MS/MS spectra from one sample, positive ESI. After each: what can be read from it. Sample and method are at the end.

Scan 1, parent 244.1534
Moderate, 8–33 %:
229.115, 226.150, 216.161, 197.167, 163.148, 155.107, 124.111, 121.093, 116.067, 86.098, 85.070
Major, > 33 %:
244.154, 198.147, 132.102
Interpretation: Ion formula C12H22NO4+; adduct and structure open. Likely class: Carboxylic acids and derivatives. RT = 4.6 min.
Peak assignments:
  m/z 86.098 C5H12N+ (loss of C7H10O4)
  m/z 124.111 C8H14N+ (loss of C4H8O4)
  m/z 132.102 C6H14NO2+ (loss of C6H8O2)
  m/z 155.107 C9H15O2+ (loss of C3H7NO2)
  m/z 198.147 C11H20NO2+ (loss of CH2O2)
  m/z 216.161 C11H22NO3+ (loss of CO)
  m/z 244.154 precursor

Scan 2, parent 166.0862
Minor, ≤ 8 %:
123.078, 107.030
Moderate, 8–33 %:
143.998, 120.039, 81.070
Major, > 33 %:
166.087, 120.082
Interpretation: Ion C9H12NO2+, likely [M+H]+ of C9H11NO2; structure open. RT = 5.1 min.
Peak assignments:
  m/z 81.070 C6H9+ (loss of C3H3NO2)
  m/z 120.082 C8H10N+ (loss of CH2O2)
  m/z 166.087 precursor
Possible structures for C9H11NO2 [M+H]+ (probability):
  0.17 Phenylalanine, NC(Cc1ccccc1)C(=O)O
  0.83 none of these

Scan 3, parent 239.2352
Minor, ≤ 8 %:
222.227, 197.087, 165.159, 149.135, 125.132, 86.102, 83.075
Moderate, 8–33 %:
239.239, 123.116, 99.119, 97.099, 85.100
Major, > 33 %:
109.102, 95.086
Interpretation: Ion formula C16H31O+; adduct and structure open. Likely class: Fatty Acyls. RT = 7.5 min.
Peak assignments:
  m/z 85.100 C6H13+ (loss of C10H18O)
  m/z 95.086 C7H11+ (loss of C9H20O)
  m/z 109.102 C8H13+ (loss of C8H18O)
  m/z 123.116 C9H15+ (loss of C7H16O)
  m/z 125.132 C9H17+ (loss of C7H14O)
  m/z 239.239 precursor

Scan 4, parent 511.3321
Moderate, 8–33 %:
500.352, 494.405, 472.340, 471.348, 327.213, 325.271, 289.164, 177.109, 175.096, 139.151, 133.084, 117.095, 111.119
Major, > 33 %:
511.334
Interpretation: Unknown. RT = 7.3 min

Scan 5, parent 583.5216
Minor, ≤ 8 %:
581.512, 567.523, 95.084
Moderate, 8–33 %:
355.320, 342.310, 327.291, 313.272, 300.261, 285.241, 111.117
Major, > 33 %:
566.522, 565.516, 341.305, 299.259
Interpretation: Best ion formula, uncertain: C36H71O5+. RT = 9.2 min.
Peak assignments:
  m/z 111.117 C8H15+
  m/z 285.241 C17H33O3+
  m/z 299.259 C18H35O3+
  m/z 313.272 C19H37O3+
  m/z 327.291 C20H39O3+
  m/z 341.305 C21H41O3+
  m/z 355.320 C22H43O3+
  m/z 565.516 C36H69O4+ (loss of H2O)

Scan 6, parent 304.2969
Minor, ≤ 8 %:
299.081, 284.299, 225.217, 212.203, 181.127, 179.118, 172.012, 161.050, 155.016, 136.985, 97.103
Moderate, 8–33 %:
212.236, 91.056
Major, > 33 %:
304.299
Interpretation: Ion formula C21H38N+; adduct and structure open. RT = 5.7 min.
Peak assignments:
  m/z 91.056 C7H7+
  m/z 97.103 C7H13+
  m/z 212.236 C14H30N+ (loss of C7H8)
  m/z 304.299 precursor

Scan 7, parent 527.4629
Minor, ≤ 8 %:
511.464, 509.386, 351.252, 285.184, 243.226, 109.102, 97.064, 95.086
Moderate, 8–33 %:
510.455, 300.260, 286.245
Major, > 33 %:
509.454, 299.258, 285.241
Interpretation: Best ion formula, uncertain: C32H63O5+. RT = 8.4 min.
Peak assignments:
  m/z 95.086 C7H11+
  m/z 109.102 C8H13+
  m/z 285.241 C17H33O3+
  m/z 299.258 C18H35O3+
  m/z 509.454 C32H61O4+ (loss of H2O)

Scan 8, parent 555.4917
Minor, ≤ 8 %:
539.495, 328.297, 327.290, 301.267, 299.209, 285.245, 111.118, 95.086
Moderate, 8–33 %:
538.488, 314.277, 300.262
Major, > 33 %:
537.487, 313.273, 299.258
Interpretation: Ion C34H67O5+, likely [M+H]+ of C34H66O5; structure open. Likely class: Glycerolipids. RT = 8.9 min.
Peak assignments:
  m/z 285.245 C17H33O3+
  m/z 299.258 C18H35O3+
  m/z 313.273 C19H37O3+
  m/z 327.290 C20H39O3+
  m/z 537.487 C34H65O4+ (loss of H2O)

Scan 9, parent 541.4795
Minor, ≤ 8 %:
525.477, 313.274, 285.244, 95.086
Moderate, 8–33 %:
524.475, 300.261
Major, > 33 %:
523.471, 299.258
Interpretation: Ion C33H65O5+, likely [M+H]+ of C33H64O5; structure open. Likely class: Glycerolipids. RT = 8.6 min.
Peak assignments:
  m/z 285.244 C17H33O3+
  m/z 299.258 C18H35O3+
  m/z 313.274 C19H37O3+
  m/z 523.471 C33H63O4+ (loss of H2O)

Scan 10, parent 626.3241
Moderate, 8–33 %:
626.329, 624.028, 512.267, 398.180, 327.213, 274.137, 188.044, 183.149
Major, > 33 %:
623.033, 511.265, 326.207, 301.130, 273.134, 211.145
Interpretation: Ion C31H44N7O7+, likely [M+H]+ of C31H43N7O7; structure open. RT = 4.5 min.
Peak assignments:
  m/z 183.149 C10H19N2O+
  m/z 211.145 C11H19N2O2+
  m/z 511.265 C26H35N6O5+ (loss of C5H9NO2)
  m/z 626.329 precursor

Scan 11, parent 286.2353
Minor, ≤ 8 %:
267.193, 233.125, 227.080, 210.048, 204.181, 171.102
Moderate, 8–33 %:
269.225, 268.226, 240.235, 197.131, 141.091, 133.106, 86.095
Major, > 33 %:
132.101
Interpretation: Ion C16H32NO3+, likely [M+H]+ of C16H31NO3; structure open. Likely class: Carboxylic acids and derivatives. RT = 5.7 min.
Peak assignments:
  m/z 132.101 C6H14NO2+ (loss of C10H18O)
  m/z 141.091 C8H13O2+ (loss of C8H19NO)
  m/z 171.102 C9H15O3+ (loss of C7H17N)
  m/z 240.235 C15H30NO+ (loss of CH2O2)
  m/z 268.226 C16H30NO2+ (loss of H2O)
Possible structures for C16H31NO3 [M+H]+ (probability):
  0.06 Leu-C10:0, CCCCCCCCCC(=O)NC(CC(C)C)C(=O)O
  0.05 2-(decanoylamino)-3-methylpentanoic acid, CCCCCCCCCC(=O)NC(C(=O)O)C(C)CC (in silico)
  0.89 none of these

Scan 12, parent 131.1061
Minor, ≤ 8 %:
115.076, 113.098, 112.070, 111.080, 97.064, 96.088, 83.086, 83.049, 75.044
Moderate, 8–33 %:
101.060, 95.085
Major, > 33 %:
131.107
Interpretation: Ion C7H15O2+, likely [M+H]+ of C7H14O2; structure open. RT = 4.0 min.
Peak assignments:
  m/z 75.044 C3H7O2+ (loss of C4H8)
  m/z 83.049 C5H7O+ (loss of C2H8O)
  m/z 83.086 C6H11+ (loss of CH4O2)
  m/z 95.085 C7H11+ (loss of 2 H2O)
  m/z 97.064 C6H9O+ (loss of CH6O)
  m/z 101.060 C5H9O2+ (loss of C2H6)
  m/z 113.098 C7H13O+ (loss of H2O)
  m/z 131.107 precursor
Possible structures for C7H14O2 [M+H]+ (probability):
  0.05 CCC(C)CCC(=O)O
  0.04 5-methylhexanoic acid, CC(C)CCCC(=O)O
  0.04 Heptanoate, CCCCCCC(=O)O
  0.87 none of these

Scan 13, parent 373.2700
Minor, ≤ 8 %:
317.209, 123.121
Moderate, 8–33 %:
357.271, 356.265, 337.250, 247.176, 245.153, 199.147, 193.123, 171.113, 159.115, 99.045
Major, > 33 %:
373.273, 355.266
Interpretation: Ion formula C24H37O3+; adduct and structure open. RT = 4.8 min.
Peak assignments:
  m/z 99.045 C5H7O2+
  m/z 193.123 C12H17O2+ (loss of C12H20O)
  m/z 199.147 C15H19+ (loss of C9H18O3)
  m/z 245.153 C16H21O2+ (loss of C8H16O)
  m/z 317.209 C20H29O3+ (loss of C4H8)
  m/z 337.250 C24H33O+ (loss of 2 H2O)
  m/z 355.266 C24H35O2+ (loss of H2O)
  m/z 373.273 precursor

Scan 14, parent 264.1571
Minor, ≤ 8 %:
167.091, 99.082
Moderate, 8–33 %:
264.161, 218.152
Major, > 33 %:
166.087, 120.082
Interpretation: [M+H]+, C15H21NO3, CCCCCC(=O)NC(Cc1ccccc1)C(=O)O, Phe-C6:0 [level 2] A positional isomer or stereoisomer could give the same spectrum. RT = 4.4 min.
Peak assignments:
  m/z 99.082 C6H11O+ (piece *C(=O)CCCCC)
  m/z 120.082 C8H10N+ phenylalanine immonium
  m/z 166.087 C9H12NO2+ (piece *NC(Cc1ccccc1)C(=O)O)
  m/z 264.161 precursor

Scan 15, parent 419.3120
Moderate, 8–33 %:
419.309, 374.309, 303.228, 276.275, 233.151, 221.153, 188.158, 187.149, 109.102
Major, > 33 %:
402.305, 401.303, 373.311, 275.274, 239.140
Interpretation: Ion formula C26H43O4+; adduct and structure open. RT = 6.9 min.
Peak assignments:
  m/z 109.102 C8H13+
  m/z 187.149 C14H19+
  m/z 221.153 C14H21O2+ (loss of C12H22O2)
  m/z 275.274 C20H35+ (loss of C6H8O4)
  m/z 373.311 C25H41O2+ (loss of CH2O2)
  m/z 401.303 C26H41O3+ (loss of H2O)

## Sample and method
Sample origin: Staphylococcus aureus
Mass spectrometer: maXis
Study design: Mice with atopic dermatitis model samples grouped G1 to G4 were analysed by LC-MS, alongside cultures of Staphylococcus aureus SA113 extracted with different solvents. Blanks and a standard mix were run for quality control.
Preparation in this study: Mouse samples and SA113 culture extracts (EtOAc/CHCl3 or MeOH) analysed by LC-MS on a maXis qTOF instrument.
Run details: extract: methanol; strain: SA113
Project: Staphylococcus aureus SA113 - Mice atopic dermatitis experiments
Tags: atopic dermatitis, Staphylococcus aureus
